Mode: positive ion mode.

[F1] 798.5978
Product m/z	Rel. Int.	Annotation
86.0968	3
184.0728	100	C5H15NO4P+
657.5803	7	C43H77O4+ loss of C2H8NO4P
Assignment: The ion is C45H85NO8P+. Class: Glycerophospholipids. RT 12.6 min. Collision energy 25.

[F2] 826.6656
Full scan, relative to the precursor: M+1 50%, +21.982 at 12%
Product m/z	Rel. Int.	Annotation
86.0968	4
184.0728	100	C5H15NO4P+
826.6653	7	precursor
Assignment: ether phosphatidylcholine; PC O-40:3; C48H92NO7P; [M+H]+. RT 12.6 min. Collision energy 25.

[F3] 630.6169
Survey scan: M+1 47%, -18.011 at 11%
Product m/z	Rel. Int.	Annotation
252.2680	10	C17H34N+
262.2529	3
264.2678	100	C18H34N+
282.2784	16	C18H36NO+
612.6063	4	C42H78NO+ loss of H2O
630.6168	12	precursor
Assignment: The ion is C42H80NO2+. Class: Sphingolipids. RT 12.6 min. Collision energy 25.

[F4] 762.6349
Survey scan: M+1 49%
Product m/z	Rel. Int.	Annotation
184.0729	100	C5H15NO4P+
762.6354	6	precursor
Assignment: The ion is C43H89NO7P+. RT 12.6 min. Collision energy 25.

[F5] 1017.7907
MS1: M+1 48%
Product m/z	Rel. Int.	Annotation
252.2685	7	C17H34N+
264.2679	100	C18H34N+
282.2788	11	C18H36NO+
600.6040	4
612.6061	16
614.6235	4
630.6168	63	C42H80NO2+
954.7213	22
Assignment: [M+NH4]+ of Hex2Cer 44:2;O2, C56H105NO13. RT 12.6 min. Collision energy 25.

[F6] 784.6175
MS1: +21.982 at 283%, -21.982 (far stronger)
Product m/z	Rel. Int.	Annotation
85.1016	4
86.0968	10	C5H12N+
146.9814	12	C2H5NaO4P+
184.0729	100
264.2681	3
579.5714	10	C38H75O3+
601.5565	4
725.5440	31	C40H79NaO7P+ loss of C3H9N
784.6129	24	precursor
Assignment: The ion is C43H88NNaO7P+. This ion alone may not settle the call. RT 12.6 min. Collision energy 25.

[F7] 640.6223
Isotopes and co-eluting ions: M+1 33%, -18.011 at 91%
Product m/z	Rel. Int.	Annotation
254.2477	7	C16H32NO+
264.2681	19	C18H34N+
265.2521	6	C18H33O+
282.2787	31	C18H36NO+
300.2891	28	C18H38NO2+
318.2991	11
340.3567	9	C22H46NO+
604.6020	15	C40H78NO2+ loss of 2 H2O
622.6121	100	C40H80NO3+ loss of H2O
640.6255	21	precursor
Assignment: C40H82NO4+; most likely C40H81NO4 as [M+H]+. No structure assigned. Class: Sphingolipids. RT 12.7 min. Collision energy 25.

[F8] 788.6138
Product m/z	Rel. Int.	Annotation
86.0968	3
184.0729	100	C5H15NO4P+
185.0765	7
Assignment: C44H87NO8P+; most likely C44H86NO8P as [M+H]+. No structure assigned. RT 12.7 min. Collision energy 25.

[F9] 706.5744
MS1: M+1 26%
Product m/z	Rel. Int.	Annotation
85.1015	26	C6H13+
99.1170	5	C7H15+
113.1325	3
184.0729	88	C5H15NO4P+
282.2784	4	C18H36NO+
313.2729	3
314.2760	4
565.5542	100	C37H73O3+ loss of C2H8NO4P
Assignment: The ion is C39H81NO7P+. Class: Glycerophospholipids. RT 12.7 min. Collision energy 25.

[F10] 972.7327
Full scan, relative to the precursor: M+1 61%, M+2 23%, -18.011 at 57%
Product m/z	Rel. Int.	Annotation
252.2680	9	C17H34N+
264.2679	100	C18H34N+
282.2784	12	C18H36NO+
600.6086	3
612.6063	12	C42H78NO+
630.6168	41	C42H80NO2+
954.7215	10	C54H100NO12+ loss of H2O
Assignment: C54H102NO13+; most likely C54H101NO13 as [M+H]+. No structure assigned. Class: Sphingolipids. RT 12.7 min. Collision energy 25.

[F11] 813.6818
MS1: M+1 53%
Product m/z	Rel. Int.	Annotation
86.0968	4
184.0728	100	C5H15NO4P+
Assignment: C47H94N2O6P+; most likely C47H93N2O6P as [M+H]+. No structure assigned. Class: Sphingolipids. RT 12.7 min. Collision energy 25.

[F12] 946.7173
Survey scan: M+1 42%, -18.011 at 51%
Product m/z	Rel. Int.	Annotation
252.2681	9	C17H34N+
264.2679	100	C18H34N+
282.2784	12	C18H36NO+
586.5903	11
604.6015	38	C40H78NO2+
928.7058	9
Assignment: C52H100NO13+; most likely C52H99NO13 as [M+H]+. No structure assigned. RT 12.7 min. Collision energy 25.

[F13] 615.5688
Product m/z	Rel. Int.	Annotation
81.0703	54	C6H9+
83.0859	32	C6H11+
95.0857	59	C7H11+
97.0650	30	C6H9O+
97.1014	27	C7H13+
109.1013	35	C8H13+
121.1011	41	C9H13+
135.1166	34	C10H15+
279.2676	100	C19H35O+
615.5721	27	precursor
Assignment: Best ion formula, uncertain: C41H75O3+. RT 12.7 min. Collision energy 25.
Candidates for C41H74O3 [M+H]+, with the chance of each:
0.41 CCCCCC=CCC=CCCCCCCCCC1(CCCCCCCCC=CCC=CCCCCC)OCC(CCO)O1
0.59 something else

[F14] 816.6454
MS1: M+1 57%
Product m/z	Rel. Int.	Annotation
86.0968	3
184.0729	100	C5H15NO4P+
185.0765	8
186.0775	5
816.6467	5	precursor
Assignment: PC 38:1, C46H90NO8P, [M+H]+; phosphatidylcholine by its class-specific fragments. RT 12.7 min. Collision energy 25.

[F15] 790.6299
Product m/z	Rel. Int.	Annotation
86.0967	4
184.0727	100	C5H15NO4P+
185.0763	19
186.0773	13
790.6331	3	precursor
Assignment: The ion is C44H89NO8P+. Class: Glycerophospholipids. RT 12.8 min. Collision energy 25.

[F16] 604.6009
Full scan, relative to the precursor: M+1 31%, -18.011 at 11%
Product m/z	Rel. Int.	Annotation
236.2368	5	C16H30N+
252.2680	10	C17H34N+
264.2678	100	C18H34N+
282.2785	16	C18H36NO+
586.5900	5
Assignment: The ion is C40H78NO2+. Class: Sphingolipids. RT 12.8 min. Collision energy 25.

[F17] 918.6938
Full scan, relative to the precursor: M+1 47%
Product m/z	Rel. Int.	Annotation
86.0968	4	C5H12N+
184.0728	100	C5H15NO4P+
918.6934	6	precursor
Assignment: C54H97NO8P+; most likely C54H96NO8P as [M+H]+. No structure assigned. RT 12.8 min. Collision energy 25.

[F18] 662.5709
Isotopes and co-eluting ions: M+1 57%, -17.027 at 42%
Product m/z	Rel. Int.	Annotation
81.0703	10	C6H9+
95.0858	13	C7H11+
203.1791	17	C15H23+
269.2257	16	C20H29+
287.2362	14	C20H31O+
341.3043	100	C21H41O3+
361.2731	15	C23H37O3+
495.2651	18
551.3279	13
607.3892	8
Assignment: diacylglycerol; DG 18:0_20:4; C41H72O5; [M+NH4]+. RT 12.8 min. Collision energy 25.

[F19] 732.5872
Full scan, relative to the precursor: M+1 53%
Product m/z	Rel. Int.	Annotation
85.1015	16	C6H13+
99.1170	4
184.0729	100	C5H15NO4P+
340.2913	5
591.5698	69	C39H75O3+ loss of C2H8NO4P
Assignment: The ion is C41H83NO7P+. Class: Glycerophospholipids. RT 12.8 min. Collision energy 25.

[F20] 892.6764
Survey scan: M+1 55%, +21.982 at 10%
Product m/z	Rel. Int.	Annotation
86.0968	4
184.0728	100	C5H15NO4P+
892.6761	7	precursor
Assignment: [M+H]+ of PC 44:5, C52H94NO8P. RT 12.8 min. Collision energy 25.

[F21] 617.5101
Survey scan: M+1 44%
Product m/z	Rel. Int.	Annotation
313.2727	1
335.2557	1	C19H36NaO3+
339.2890	1	C21H39O3+
361.2696	1
617.5098	100	precursor
Assignment: Best ion formula, uncertain: C37H70NaO5+. RT 12.8 min. Collision energy 25.

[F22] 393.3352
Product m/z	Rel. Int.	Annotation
81.0703	15	C6H9+
83.0860	11	C6H11+
93.0701	5	C7H9+
95.0858	18	C7H11+
97.1014	10	C7H13+
109.1012	10	C8H13+
121.1011	7	C9H13+
123.1167	5	C9H15+
295.3183	14
393.3375	100	precursor
Assignment: The ion is C25H45O3+. Class: Glycerolipids. RT 12.8 min. Collision energy 25.

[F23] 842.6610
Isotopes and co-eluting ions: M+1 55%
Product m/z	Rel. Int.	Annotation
86.0968	3
184.0729	100	C5H15NO4P+
842.6612	6	precursor
Assignment: C48H93NO8P+; most likely C48H92NO8P as [M+H]+. No structure assigned. Class: Glycerophospholipids. RT 12.8 min. Collision energy 25.

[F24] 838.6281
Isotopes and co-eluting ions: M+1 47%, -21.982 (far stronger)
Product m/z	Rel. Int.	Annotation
86.0967	30	C5H12N+
146.9814	100	C2H5NaO4P+
184.0729	30
633.5799	34	C39H78NaO4+
654.6074	4
655.5603	94
779.5553	68	C43H81NaO8P+ loss of C3H9N
838.6291	86	precursor
Assignment: [M+Na]+ of PC 38:1, C46H90NO8P. This ion alone may not settle the call. RT 12.9 min. Collision energy 25.

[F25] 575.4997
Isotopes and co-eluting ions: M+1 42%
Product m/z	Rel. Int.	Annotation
81.0703	4	C6H9+
83.0858	3	C6H11+
95.0857	5	C7H11+
97.1014	3	C7H13+
109.1013	3	C8H13+
121.1010	3	C9H13+
123.1167	2	C9H15+
135.1165	3	C10H15+
265.2516	2
575.4995	100	precursor
Assignment: Level 4: C37H67O4+. RT 12.9 min. Collision energy 25.

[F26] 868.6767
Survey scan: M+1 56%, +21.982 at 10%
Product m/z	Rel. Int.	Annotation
86.0968	4
184.0728	100	C5H15NO4P+
868.6779	6	precursor
Assignment: [M+H]+ of PC 42:3, C50H94NO8P. RT 12.9 min. Collision energy 25.

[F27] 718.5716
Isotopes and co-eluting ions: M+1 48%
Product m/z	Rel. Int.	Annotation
184.0728	100	C5H15NO4P+
313.2728	9
327.2886	23	C20H39O3+
392.2913	5
577.5164	5
718.5709	6	precursor
Assignment: Lipid: PC O-32:1 (C40H80NO7P, [M+H]+). Sum composition; the individual chains are not resolved. RT 12.9 min. Collision energy 25.

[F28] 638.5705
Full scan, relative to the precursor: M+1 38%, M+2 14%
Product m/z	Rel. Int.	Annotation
83.0857	4	C6H11+
95.0857	5	C7H11+
97.1014	3
109.1013	4
135.1167	3
265.2516	5
339.2887	100	C21H39O3+
603.5331	42	C39H71O4+ loss of H2O + NH3
Assignment: diacylglycerol; DG 18:1_18:1; C39H72O5; [M+NH4]+. RT 12.9 min. Collision energy 25.

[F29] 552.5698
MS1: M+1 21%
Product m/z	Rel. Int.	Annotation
83.0858	3
97.1014	4	C7H13+
268.2992	100	C18H38N+
284.2942	29	C18H38NO+
286.3098	19	C18H40NO+
496.2695	7
534.5599	57	C36H72NO+ loss of H2O
552.5770	23	precursor
Assignment: Level 3: related to Cer 38:0;O2, with -C2H4O (-44.0262 Da). Likely C36H73NO2, observed as [M+H]+. The scaffold is a hypothesis. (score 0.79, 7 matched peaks). RT 12.9 min. Collision energy 25.

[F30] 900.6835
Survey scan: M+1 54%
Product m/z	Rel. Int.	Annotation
86.0968	5	C5H12N+
184.0728	100	C5H15NO4P+
900.6796	8	precursor
Assignment: The ion is C54H95NO7P+. Class: Glycerophospholipids. RT 12.9 min. Collision energy 25.

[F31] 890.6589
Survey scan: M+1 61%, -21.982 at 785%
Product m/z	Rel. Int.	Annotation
86.0967	26	C5H12N+
146.9814	78	C2H5NaO4P+
184.0729	29
685.6111	24
707.5931	100
831.5851	61
890.6589	73	precursor
Assignment: C50H94NNaO8P+; most likely C50H94NO8P as [M+Na]+. No structure assigned. Class: Glycerophospholipids. RT 12.9 min. Collision energy 25.

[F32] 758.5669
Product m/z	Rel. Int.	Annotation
85.1015	10	C6H13+
86.0967	3
184.0728	100	C5H15NO4P+
617.5850	36
758.5677	4	precursor
Assignment: [M+H]+ of PC 34:2, C42H80NO8P. RT 13.0 min. Collision energy 25.

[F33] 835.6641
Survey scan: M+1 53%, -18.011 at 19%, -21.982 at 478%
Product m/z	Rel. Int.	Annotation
86.0968	15	C5H12N+
146.9814	12	C2H5NaO4P+
652.5986	100	C42H79NNaO2+ loss of C5H14NO4P
776.5908	80	C44H84NNaO6P+ loss of C3H9N
835.6641	47	precursor
Assignment: [M+Na]+ of SM 42:2;O2, C47H93N2O6P. RT 13.0 min. Collision energy 25.

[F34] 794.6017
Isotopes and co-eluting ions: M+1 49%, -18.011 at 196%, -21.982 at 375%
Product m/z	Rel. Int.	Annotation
146.9814	18	C2H5NaO4P+
184.0729	63
252.2680	9	C17H34N+
253.2715	8
264.2679	100	C18H34N+
265.2713	98
266.2747	27
614.6136	16
632.6241	9
735.5274	27
Assignment: [M+Na]+ of PC O-36:2, C44H86NO7P. This ion alone may not settle the call. RT 13.0 min. Collision energy 25.

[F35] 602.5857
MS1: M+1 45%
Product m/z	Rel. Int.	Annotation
224.2368	11	C15H30N+
236.2367	100	C16H30N+
250.2523	5	C17H32N+
252.2680	7	C17H34N+
254.2473	16	C16H32NO+
264.2680	78	C18H34N+
282.2785	13	C18H36NO+
584.5753	7	C40H74NO+ loss of H2O
602.5900	17	precursor
Assignment: The ion is C40H76NO2+. Class: Sphingolipids. RT 13.0 min. Collision energy 25.

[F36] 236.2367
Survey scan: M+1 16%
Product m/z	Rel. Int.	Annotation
82.0655	2	C5H8N+ loss of C11H22
104.0706	1
213.9964	1
218.1967	1
236.2366	100	precursor
Assignment: The ion is C16H30N+. RT 13.0 min. Collision energy 25.

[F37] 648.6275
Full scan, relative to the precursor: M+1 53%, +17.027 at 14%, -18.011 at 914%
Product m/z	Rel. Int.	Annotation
252.2681	9	C17H34N+
264.2679	100	C18H34N+
282.2785	14	C18H36NO+
612.6056	5
630.6177	13	C42H80NO2+ loss of H2O
Assignment: Head-group and chain ions give ceramide: Cer 18:1;O2/24:1, C42H81NO3, [M+H]+. RT 13.0 min. Collision energy 25.

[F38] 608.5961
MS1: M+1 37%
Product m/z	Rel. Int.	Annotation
95.0857	20	C7H11+
109.1012	16	C8H13+
250.2524	79	C17H32N+
268.2627	100	C17H34NO+
286.2731	68
340.3567	16	C22H46NO+
496.2680	49
552.3312	25
572.5761	20	C39H74NO+ loss of 2 H2O
590.5861	98	C39H76NO2+ loss of H2O
Assignment: C39H78NO3+; most likely C39H77NO3 as [M+H]+. No structure assigned. Class: Sphingolipids. RT 13.1 min. Collision energy 25.

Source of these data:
Organism or sample type: Homo sapiens
Acquired on: ABI Sciex 6600 TripleTOF
Run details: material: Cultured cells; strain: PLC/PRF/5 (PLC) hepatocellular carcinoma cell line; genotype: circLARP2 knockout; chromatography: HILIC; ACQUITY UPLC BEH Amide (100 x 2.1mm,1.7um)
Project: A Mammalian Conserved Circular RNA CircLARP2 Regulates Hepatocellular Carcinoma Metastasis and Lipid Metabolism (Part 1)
